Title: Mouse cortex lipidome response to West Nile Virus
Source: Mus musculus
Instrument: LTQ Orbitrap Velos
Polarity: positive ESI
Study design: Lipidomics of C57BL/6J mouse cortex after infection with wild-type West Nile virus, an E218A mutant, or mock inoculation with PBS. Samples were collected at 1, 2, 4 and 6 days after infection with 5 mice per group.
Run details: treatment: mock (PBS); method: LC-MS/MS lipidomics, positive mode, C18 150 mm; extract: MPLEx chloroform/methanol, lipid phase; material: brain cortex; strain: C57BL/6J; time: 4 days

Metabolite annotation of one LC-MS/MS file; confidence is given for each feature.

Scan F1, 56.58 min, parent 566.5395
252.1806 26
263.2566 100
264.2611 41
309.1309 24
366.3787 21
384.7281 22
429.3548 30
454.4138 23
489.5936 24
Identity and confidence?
Unassigned.

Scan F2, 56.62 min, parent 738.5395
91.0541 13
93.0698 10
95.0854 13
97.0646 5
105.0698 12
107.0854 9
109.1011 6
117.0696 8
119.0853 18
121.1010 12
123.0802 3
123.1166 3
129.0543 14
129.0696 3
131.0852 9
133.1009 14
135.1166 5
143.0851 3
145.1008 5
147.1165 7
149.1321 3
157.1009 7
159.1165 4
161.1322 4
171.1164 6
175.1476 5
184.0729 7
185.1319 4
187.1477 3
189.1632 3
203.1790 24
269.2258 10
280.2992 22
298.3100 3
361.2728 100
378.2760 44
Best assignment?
Composition C42H77NO7P+; not identified further. Likely class: Glycerophospholipids. (p = 1.00).
Peak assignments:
- m/z 91.0541 C7H7+
- m/z 93.0698 C7H9+
- m/z 95.0854 C7H11+
- m/z 97.0646 C6H9O+
- m/z 105.0698 C8H9+
- m/z 107.0854 C8H11+
- m/z 109.1011 C8H13+
- m/z 117.0696 C9H9+
- m/z 119.0853 C9H11+
- m/z 121.1010 C9H13+
- m/z 129.0543 C6H9O3+
- m/z 131.0852 C10H11+
- m/z 133.1009 C10H13+
- m/z 135.1166 C10H15+
- m/z 145.1008 C11H13+
- m/z 147.1165 C11H15+
- m/z 157.1009 C12H13+
- m/z 161.1322 C12H17+
- m/z 171.1164 C13H15+
- m/z 175.1476 C13H19+
- m/z 184.0729 C5H15NO4P+
- m/z 185.1319 C14H17+
- m/z 203.1790 C15H23+
- m/z 269.2258 C20H29+
- m/z 280.2992 C19H38N+
- m/z 361.2728 C23H37O3+
- m/z 378.2760 C19H41NO4P+

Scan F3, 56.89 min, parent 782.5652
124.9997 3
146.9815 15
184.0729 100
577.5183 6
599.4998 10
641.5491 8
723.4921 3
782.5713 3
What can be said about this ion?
Composition C42H82NNaO8P+; not identified further. Likely class: Glycerophospholipids. (p = 0.97).
Peak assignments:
- m/z 146.9815 C2H5NaO4P+
- m/z 641.5491 C40H74NaO4+
- m/z 782.5713 C42H82NNaO8P+ precursor
